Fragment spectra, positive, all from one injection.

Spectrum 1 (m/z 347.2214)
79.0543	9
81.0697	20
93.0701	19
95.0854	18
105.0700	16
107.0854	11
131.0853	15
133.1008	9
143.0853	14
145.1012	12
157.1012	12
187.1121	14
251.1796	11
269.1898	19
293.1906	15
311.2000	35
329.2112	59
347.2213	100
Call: Level 3: related to the [M+H-H2O]+ ion of Gitoxigenin, CC12CCC(O)CC1CCC1C2CCC2(C)C(C3=CC(=O)OC3)C(O)CC12O, with -C2H2 (-26.0157 Da). 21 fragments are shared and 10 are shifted. That gives C21H31O4+. The link is tentative. tR 6 s.
Peak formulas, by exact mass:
- 347.2213 precursor
- 329.2112 C21H29O3+
- 311.2000 C21H27O2+
- 293.1906 C21H25O+
- 157.1012 C12H13+
- 145.1012 C11H13+
- 143.0853 C11H11+
- 133.1008 C10H13+
- 131.0853 C10H11+
- 107.0854 C8H11+
- 105.0700 C8H9+
- 95.0854 C7H11+
- 93.0701 C7H9+
- 81.0697 C6H9+
- 79.0543 C6H7+

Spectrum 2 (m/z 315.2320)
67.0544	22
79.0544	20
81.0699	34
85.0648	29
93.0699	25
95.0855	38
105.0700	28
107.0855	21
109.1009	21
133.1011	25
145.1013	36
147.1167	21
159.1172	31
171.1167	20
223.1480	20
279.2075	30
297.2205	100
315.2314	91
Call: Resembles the [M+H]+ spectrum of pregnenolone (CC(=O)C1CCC2C3CC=C4CC(O)CCC4(C)C3CCC12C, m/z 317.2475); the precursor differs by -H2. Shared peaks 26, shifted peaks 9. Likely C21H30O2, observed as [M+H]+. Suggests two fewer hydrogens (one more ring or double bond). The formula is firmer than the structure. tR 7 s.
Peak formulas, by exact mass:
- 315.2314 precursor
- 297.2205 C21H29O+
- 171.1167 C13H15+
- 159.1172 C12H15+
- 147.1167 C11H15+
- 145.1013 C11H13+
- 133.1011 C10H13+
- 109.1009 C8H13+
- 107.0855 C8H11+
- 105.0700 C8H9+
- 95.0855 C7H11+
- 93.0699 C7H9+
- 85.0648 C5H9O+
- 81.0699 C6H9+
- 79.0544 C6H7+
- 67.0544 C5H7+

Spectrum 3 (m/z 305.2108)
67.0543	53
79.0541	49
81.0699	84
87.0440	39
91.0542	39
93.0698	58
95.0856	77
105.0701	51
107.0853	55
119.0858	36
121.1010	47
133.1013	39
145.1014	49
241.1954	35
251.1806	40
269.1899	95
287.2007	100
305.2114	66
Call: C19H29O3+; most likely C19H28O3 as [M+H]+. No structure assigned. tR 8 s.
Structure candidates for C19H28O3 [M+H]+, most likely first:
- 11-Ketoandrosterone, CC12CC(=O)C3C(CCC4CC(O)CCC43C)C1CCC2=O, p=28%
- CC12CCC3C(CCC4CC(=O)C(=O)CC43C)C1CCC2O, p=12%
- CC12CCC3C(CC(=O)C4=CC(O)CCC43C)C1CC(O)C2, p=8%
- CC12C(=O)CCC1C1CCC3CC(O)CCC3(C)C1CC2=O, p=7%
- CC12CCC(O)CC1CCC1C2CCC2(C)C(=O)C=CC12O, p=4%
- not listed, p=41%
Peak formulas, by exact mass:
- 305.2114 precursor
- 287.2007 C19H27O2+
- 269.1899 C19H25O+
- 241.1954 C18H25+
- 145.1014 C11H13+
- 133.1013 C10H13+
- 121.1010 C9H13+
- 119.0858 C9H11+
- 107.0853 C8H11+
- 105.0701 C8H9+
- 95.0856 C7H11+
- 93.0698 C7H9+
- 91.0542 C7H7+
- 87.0440 C4H7O2+
- 81.0699 C6H9+
- 79.0541 C6H7+
- 67.0543 C5H7+

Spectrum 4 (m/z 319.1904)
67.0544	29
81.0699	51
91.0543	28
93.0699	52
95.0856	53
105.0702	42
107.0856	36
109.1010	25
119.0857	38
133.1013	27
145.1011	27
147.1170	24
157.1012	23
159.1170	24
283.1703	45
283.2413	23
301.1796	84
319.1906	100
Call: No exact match. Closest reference: Gitoxigenin, CC12CCC(O)CC1CCC1C2CCC2(C)C(C3=CC(=O)OC3)C(O)CC12O ([M+H-H2O]+ 373.2373), shifted by -54.0470 (-C4H6). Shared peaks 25, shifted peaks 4. That gives C19H27O4+. The formula is firmer than the structure. tR 10 s.
Peak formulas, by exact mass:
- 319.1906 precursor
- 301.1796 C19H25O3+
- 159.1170 C12H15+
- 157.1012 C12H13+
- 147.1170 C11H15+
- 145.1011 C11H13+
- 133.1013 C10H13+
- 119.0857 C9H11+
- 109.1010 C8H13+
- 107.0856 C8H11+
- 105.0702 C8H9+
- 95.0856 C7H11+
- 93.0699 C7H9+
- 91.0543 C7H7+
- 81.0699 C6H9+
- 67.0544 C5H7+

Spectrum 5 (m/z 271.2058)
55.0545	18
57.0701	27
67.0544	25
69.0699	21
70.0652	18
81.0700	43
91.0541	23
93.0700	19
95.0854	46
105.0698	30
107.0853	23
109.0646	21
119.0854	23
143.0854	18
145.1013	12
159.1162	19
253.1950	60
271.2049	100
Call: Precursor ion composition C19H27O+; no structure assigned. tR 13 s.
Peak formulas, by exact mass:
- 271.2049 precursor
- 253.1950 C19H25+
- 159.1162 C12H15+
- 145.1013 C11H13+
- 143.0854 C11H11+
- 119.0854 C9H11+
- 109.0646 C7H9O+
- 107.0853 C8H11+
- 105.0698 C8H9+
- 95.0854 C7H11+
- 93.0700 C7H9+
- 91.0541 C7H7+
- 81.0700 C6H9+
- 69.0699 C5H9+
- 67.0544 C5H7+
- 57.0701 C4H9+
- 55.0545 C4H7+

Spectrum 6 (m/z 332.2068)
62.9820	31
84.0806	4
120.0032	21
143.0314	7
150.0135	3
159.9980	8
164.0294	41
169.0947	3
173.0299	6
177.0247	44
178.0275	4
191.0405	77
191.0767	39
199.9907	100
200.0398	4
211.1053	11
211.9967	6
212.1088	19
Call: No confident match or formula. tR 14 s.

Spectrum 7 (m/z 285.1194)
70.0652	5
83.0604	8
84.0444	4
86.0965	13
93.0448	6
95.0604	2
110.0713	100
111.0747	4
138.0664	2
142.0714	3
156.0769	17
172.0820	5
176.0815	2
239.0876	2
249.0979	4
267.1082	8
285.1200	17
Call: C11H17N4O5+; most likely C11H16N4O5 as [M+H]+. No structure assigned. Class: Carboxylic acids and derivatives. tR 20 s.
Structure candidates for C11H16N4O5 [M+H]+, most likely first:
- Glutamylhistidine, NC(CCC(=O)O)C(=O)NC(Cc1c[nH]cn1)C(=O)O, p=23%
- not listed, p=77%
Peak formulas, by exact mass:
- 285.1200 precursor
- 267.1082 C11H15N4O4+
- 156.0769 C6H10N3O2+
- 110.0713 C5H8N3+
- 93.0448 C5H5N2+
- 86.0965 C5H12N+
- 83.0604 C4H7N2+
- 70.0652 C4H8N+

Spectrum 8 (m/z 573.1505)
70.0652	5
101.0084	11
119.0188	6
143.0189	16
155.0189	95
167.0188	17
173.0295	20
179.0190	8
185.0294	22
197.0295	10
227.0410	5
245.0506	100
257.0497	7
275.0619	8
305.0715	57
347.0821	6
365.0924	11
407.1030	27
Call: Not annotated. tR 23 s.

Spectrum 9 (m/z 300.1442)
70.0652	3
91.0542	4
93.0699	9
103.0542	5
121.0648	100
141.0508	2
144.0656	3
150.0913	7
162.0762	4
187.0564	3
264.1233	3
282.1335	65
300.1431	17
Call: C14H22NO6+; most likely C14H21NO6 as [M+H]+. No structure assigned. tR 24 s.
Structure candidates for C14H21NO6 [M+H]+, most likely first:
- Oc1ccc(CCNCC2(O)OCC(O)C(O)C2O)cc1 (in silico), p=6%
- OCC1OC(O)(CNCCc2ccc(O)cc2)C(O)C1O (in silico), p=5%
- not listed, p=89%
Peak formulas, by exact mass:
- 300.1431 precursor
- 282.1335 C14H20NO5+
- 150.0913 C9H12NO+
- 121.0648 C8H9O+
- 103.0542 C8H7+
- 93.0699 C7H9+

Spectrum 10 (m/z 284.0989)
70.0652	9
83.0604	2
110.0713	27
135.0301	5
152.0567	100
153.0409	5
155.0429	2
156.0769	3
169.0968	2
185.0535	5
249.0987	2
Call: C10H14N5O5+; most likely C10H13N5O5 as [M+H]+. No structure assigned. Class: Purine nucleosides. tR 26 s.
Structure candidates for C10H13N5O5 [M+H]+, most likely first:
- Guanosine, Nc1nc2c(ncn2C2OC(CO)C(O)C2O)c(=O)[nH]1, p=41%
- not listed, p=59%
Peak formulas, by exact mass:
- 153.0409 C5H5N4O2+
- 152.0567 C5H6N5O+
- 135.0301 C5H3N4O+
- 110.0713 C5H8N3+
- 70.0652 C4H8N+

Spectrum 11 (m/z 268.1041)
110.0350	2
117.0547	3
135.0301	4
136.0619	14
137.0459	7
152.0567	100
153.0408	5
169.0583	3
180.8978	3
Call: [M+H]+, C10H13N5O4, N=c1nc(O)c2ncn(C3CC(O)C(CO)O3)c2[nH]1, 2'-Deoxyguanosine [level 2]. Belongs to Purine nucleosides. tR 27 s.
Peak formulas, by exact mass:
- 153.0408 C5H5N4O2+
- 152.0567 C5H6N5O+ (piece *n1cnc2c(O)nc(=N)[nH]c21)
- 135.0301 C5H3N4O+
- 117.0547 C5H9O3+ (piece *C1CC(O)C(CO)O1)
- 110.0350 C4H4N3O+

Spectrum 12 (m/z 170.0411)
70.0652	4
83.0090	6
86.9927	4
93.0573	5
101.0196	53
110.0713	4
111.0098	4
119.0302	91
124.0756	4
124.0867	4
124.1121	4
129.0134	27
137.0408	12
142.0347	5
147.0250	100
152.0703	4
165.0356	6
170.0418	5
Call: Unknown. tR 34 s.

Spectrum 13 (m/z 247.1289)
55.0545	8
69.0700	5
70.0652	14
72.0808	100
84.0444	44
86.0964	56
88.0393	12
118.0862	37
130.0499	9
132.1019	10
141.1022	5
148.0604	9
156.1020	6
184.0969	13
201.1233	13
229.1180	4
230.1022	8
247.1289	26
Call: Level 3: related to the [M+H]+ ion of Pyroglutamylvaline, CC(C)C(NC(=O)C1CCC(=O)N1)C(=O)O, with +H2O (+18.0106 Da). 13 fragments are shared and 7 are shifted. Ion formula C10H19N2O5+. The formula is firmer than the structure. tR 35 s.
Peak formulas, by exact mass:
- 247.1289 precursor
- 230.1022 C10H16NO5+
- 229.1180 C10H17N2O4+
- 201.1233 C9H17N2O3+
- 184.0969 C9H14NO3+
- 156.1020 C8H14NO2+
- 141.1022 C7H13N2O+
- 132.1019 C6H14NO2+
- 118.0862 C5H12NO2+
- 88.0393 C3H6NO2+
- 86.0964 C5H12N+
- 84.0444 C4H6NO+
- 72.0808 C4H10N+
- 70.0652 C4H8N+
- 69.0700 C5H9+
- 55.0545 C4H7+

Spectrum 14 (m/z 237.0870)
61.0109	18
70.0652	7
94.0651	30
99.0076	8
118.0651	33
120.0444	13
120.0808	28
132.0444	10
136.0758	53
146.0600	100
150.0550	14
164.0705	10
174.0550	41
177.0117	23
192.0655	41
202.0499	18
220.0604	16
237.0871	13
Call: C11H12N2O4, seen as [M+H]+. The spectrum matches Formylkynurenine, NC(CC(=O)c1ccccc1NC=O)C(=O)O (MSI level 2). Compound class: Organooxygen compounds. tR 37 s.
Peak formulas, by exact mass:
- 237.0871 precursor
- 220.0604 C11H10NO4+
- 202.0499 C11H8NO3+
- 192.0655 C10H10NO3+
- 174.0550 C10H8NO2+
- 164.0705 C9H10NO2+ (piece *CC(=O)c1ccccc1NC=O)
- 150.0550 C8H8NO2+ (piece *C(=O)c1ccccc1NC=O)
- 146.0600 C9H8NO+
- 136.0758 C8H10NO+
- 132.0444 C8H6NO+
- 120.0444 C7H6NO+ (piece *c1ccccc1NC=O)
- 118.0651 C8H8N+
- 99.0076 C4H3O3+
- 94.0651 C6H8N+
- 70.0652 C4H8N+

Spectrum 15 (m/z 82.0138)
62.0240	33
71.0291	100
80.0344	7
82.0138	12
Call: Unknown. tR 40 s.

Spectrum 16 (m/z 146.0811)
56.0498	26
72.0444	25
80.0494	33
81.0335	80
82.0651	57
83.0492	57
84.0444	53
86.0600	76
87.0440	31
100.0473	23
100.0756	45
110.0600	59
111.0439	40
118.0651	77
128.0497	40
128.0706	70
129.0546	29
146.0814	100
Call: Ion formula C6H12NO3+; adduct and structure open. tR 40 s.
Peak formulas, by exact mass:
- 146.0814 precursor
- 129.0546 C6H9O3+
- 128.0706 C6H10NO2+
- 111.0439 C6H7O2+
- 110.0600 C6H8NO+
- 100.0756 C5H10NO+
- 87.0440 C4H7O2+
- 86.0600 C4H8NO+
- 84.0444 C4H6NO+
- 83.0492 C5H7O+
- 82.0651 C5H8N+
- 81.0335 C5H5O+
- 80.0494 C5H6N+
- 72.0444 C3H6NO+
- 56.0498 C3H6N+

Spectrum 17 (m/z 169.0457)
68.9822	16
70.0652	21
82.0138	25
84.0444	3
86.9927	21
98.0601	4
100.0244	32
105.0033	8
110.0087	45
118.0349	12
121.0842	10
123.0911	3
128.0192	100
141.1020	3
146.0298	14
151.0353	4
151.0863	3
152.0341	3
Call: Not annotated. tR 45 s.

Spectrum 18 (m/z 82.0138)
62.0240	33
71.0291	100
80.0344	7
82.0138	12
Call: Unassigned. tR 50 s.

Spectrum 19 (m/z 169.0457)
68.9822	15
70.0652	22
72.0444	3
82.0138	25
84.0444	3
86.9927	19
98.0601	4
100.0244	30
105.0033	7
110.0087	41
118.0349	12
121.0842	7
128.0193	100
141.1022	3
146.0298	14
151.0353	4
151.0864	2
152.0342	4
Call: Not annotated. tR 55 s.

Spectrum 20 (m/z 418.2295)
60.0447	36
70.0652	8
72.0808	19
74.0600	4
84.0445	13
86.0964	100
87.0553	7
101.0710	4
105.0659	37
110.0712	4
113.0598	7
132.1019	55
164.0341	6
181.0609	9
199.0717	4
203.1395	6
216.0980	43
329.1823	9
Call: C17H32N5O7+; most likely C17H31N5O7 as [M+H]+. No structure assigned. tR 59 s.
Structure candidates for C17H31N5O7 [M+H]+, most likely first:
- CC(C)CC(NC(=O)C(CCC(N)=O)NC(=O)C(N)CO)C(=O)NC(C)C(=O)O (in silico), p=15%
- not listed, p=85%
Peak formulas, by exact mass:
- 329.1823 C14H25N4O5+
- 216.0980 C8H14N3O4+
- 203.1395 C9H19N2O3+
- 181.0609 C8H9N2O3+
- 164.0341 C8H6NO3+
- 132.1019 C6H14NO2+
- 113.0598 C6H9O2+
- 110.0712 C5H8N3+
- 105.0659 C3H9N2O2+
- 87.0553 C3H7N2O+
- 86.0964 C5H12N+
- 84.0445 C4H6NO+
- 72.0808 C4H10N+
- 70.0652 C4H8N+
- 60.0447 C2H6NO+

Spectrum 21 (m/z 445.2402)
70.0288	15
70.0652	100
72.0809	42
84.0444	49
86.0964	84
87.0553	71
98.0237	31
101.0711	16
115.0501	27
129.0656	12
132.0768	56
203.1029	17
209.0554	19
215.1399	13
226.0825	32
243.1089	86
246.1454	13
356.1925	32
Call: C18H33N6O7+; most likely C18H32N6O7 as [M+H]+. No structure assigned. tR 60 s.
Peak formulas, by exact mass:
- 356.1925 C15H26N5O5+
- 246.1454 C10H20N3O4+
- 243.1089 C9H15N4O4+
- 226.0825 C9H12N3O4+
- 215.1399 C10H19N2O3+
- 209.0554 C9H9N2O4+
- 203.1029 C8H15N2O4+
- 132.0768 C4H10N3O2+
- 129.0656 C5H9N2O2+
- 115.0501 C4H7N2O2+
- 101.0711 C4H9N2O+
- 98.0237 C4H4NO2+
- 87.0553 C3H7N2O+
- 86.0964 C5H12N+
- 84.0444 C4H6NO+
- 72.0809 C4H10N+
- 70.0652 C4H8N+
- 70.0288 C3H4NO+

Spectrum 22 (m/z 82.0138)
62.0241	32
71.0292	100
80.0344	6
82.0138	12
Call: No annotation. tR 62 s.

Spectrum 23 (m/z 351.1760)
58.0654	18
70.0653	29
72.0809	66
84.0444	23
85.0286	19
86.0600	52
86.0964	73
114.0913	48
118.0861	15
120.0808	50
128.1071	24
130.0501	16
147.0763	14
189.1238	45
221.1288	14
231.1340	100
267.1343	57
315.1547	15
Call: C14H27N2O8+; most likely C14H26N2O8 as [M+H]+. No structure assigned. tR 65 s.
Peak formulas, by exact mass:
- 315.1547 C14H23N2O6+
- 267.1343 C13H19N2O4+
- 231.1340 C10H19N2O4+
- 221.1288 C12H17N2O2+
- 189.1238 C8H17N2O3+
- 147.0763 C5H11N2O3+
- 130.0501 C5H8NO3+
- 128.1071 C7H14NO+
- 120.0808 C8H10N+
- 118.0861 C5H12NO2+
- 114.0913 C6H12NO+
- 86.0964 C5H12N+
- 86.0600 C4H8NO+
- 85.0286 C4H5O2+
- 84.0444 C4H6NO+
- 72.0809 C4H10N+
- 70.0653 C4H8N+
- 58.0654 C3H8N+

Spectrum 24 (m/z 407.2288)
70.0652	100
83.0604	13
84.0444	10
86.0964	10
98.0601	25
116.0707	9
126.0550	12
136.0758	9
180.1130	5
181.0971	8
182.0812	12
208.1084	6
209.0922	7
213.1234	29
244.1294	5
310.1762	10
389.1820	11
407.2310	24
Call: C20H31N4O5+; most likely C20H30N4O5 as [M+H]+. No structure assigned. tR 70 s.
Structure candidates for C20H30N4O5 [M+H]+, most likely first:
- O=C(O)C1CCCN1C(=O)C1CCCN1C(=O)C1CCCN1C(=O)C1CCCN1 (in silico), p=22%
- O=C(OC(=O)C1CCCN1C(=O)C1CCCN1)C1CCCN1C(=O)C1CCCN1, p=3%
- not listed, p=75%
Peak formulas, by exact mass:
- 407.2310 precursor
- 310.1762 C15H24N3O4+
- 244.1294 C10H18N3O4+
- 213.1234 C10H17N2O3+
- 209.0922 C10H13N2O3+
- 208.1084 C10H14N3O2+
- 182.0812 C9H12NO3+
- 181.0971 C9H13N2O2+
- 180.1130 C9H14N3O+
- 136.0758 C8H10NO+
- 126.0550 C6H8NO2+
- 116.0707 C5H10NO2+
- 98.0601 C5H8NO+
- 86.0964 C5H12N+
- 84.0444 C4H6NO+
- 83.0604 C4H7N2+
- 70.0652 C4H8N+

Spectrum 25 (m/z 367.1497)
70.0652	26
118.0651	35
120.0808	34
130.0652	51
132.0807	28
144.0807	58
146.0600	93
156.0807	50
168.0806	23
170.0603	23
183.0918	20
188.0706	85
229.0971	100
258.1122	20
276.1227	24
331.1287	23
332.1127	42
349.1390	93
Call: Level 3: C17H22N2O7 | [M+H]+ | 1-beta-D-Glucopyranosyl-L-tryptophan or isomer | C1(O)C(O)C(CO)OC(n2cc(CC(N)C(=O)O)c3ccccc32)C1O. tR 73 s.
Peak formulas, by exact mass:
- 332.1127 C17H18NO6+
- 276.1227 C15H18NO4+
- 258.1122 C15H16NO3+
- 229.0971 C13H13N2O2+
- 188.0706 C11H10NO2+
- 183.0918 C12H11N2+
- 170.0603 C11H8NO+
- 168.0806 C12H10N+
- 156.0807 C11H10N+
- 146.0600 C9H8NO+
- 144.0807 C10H10N+
- 132.0807 C9H10N+
- 130.0652 C9H8N+
- 118.0651 C8H8N+

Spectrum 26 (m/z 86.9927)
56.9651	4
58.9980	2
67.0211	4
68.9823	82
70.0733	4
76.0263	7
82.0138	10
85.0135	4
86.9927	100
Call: No confident match or formula. tR 75 s.

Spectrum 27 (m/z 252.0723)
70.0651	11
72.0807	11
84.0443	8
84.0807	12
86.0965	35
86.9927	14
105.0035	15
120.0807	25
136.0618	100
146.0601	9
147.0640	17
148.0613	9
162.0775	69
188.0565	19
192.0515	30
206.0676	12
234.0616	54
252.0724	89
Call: C9H10N5O4+; most likely C9H9N5O4 as [M+H]+. No structure assigned. Class: Carboxylic acids and derivatives. tR 83 s.
Structure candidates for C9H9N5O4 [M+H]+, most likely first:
- 2-(9H-purin-6-ylamino)butanedioic acid, O=C(O)CC(Nc1ncnc2[nH]cnc12)C(=O)O, p=52%
- O=C(O)CC(N=c1ncnc2[nH][nH]cc1-2)C(=O)O (in silico), p=4%
- not listed, p=44%
Peak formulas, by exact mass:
- 252.0724 precursor
- 234.0616 C9H8N5O3+
- 206.0676 C8H8N5O2+
- 192.0515 C7H6N5O2+
- 188.0565 C8H6N5O+
- 162.0775 C7H8N5+
- 136.0618 C5H6N5+
- 84.0443 C4H6NO+

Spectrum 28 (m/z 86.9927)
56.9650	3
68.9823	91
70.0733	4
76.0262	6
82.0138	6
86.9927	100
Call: Not annotated. tR 86 s.

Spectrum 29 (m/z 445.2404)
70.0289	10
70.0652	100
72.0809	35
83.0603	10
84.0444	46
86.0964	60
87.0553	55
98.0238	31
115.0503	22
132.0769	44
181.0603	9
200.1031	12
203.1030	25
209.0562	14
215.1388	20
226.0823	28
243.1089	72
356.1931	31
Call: C18H33N6O7+; most likely C18H32N6O7 as [M+H]+. No structure assigned. Class: Polypeptides. tR 94 s.
Peak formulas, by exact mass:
- 356.1931 C15H26N5O5+
- 243.1089 C9H15N4O4+
- 226.0823 C9H12N3O4+
- 215.1388 C10H19N2O3+
- 200.1031 C8H14N3O3+
- 181.0603 C8H9N2O3+
- 132.0769 C4H10N3O2+
- 115.0503 C4H7N2O2+
- 98.0238 C4H4NO2+
- 87.0553 C3H7N2O+
- 86.0964 C5H12N+
- 84.0444 C4H6NO+
- 83.0603 C4H7N2+
- 72.0809 C4H10N+
- 70.0652 C4H8N+
- 70.0289 C3H4NO+

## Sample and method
Organism: Mus musculus
Acquired on: Q Exactive
Study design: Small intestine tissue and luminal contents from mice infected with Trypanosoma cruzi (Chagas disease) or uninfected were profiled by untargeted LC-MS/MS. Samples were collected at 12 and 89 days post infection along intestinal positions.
Sample metadata: method: C8 reverse phase, positive mode, Q Exactive ddMS2; material: small intestine contents; time: 12 days post infection; treatment: uninfected control
Project: Mice GIMap Small-Intestine Positive
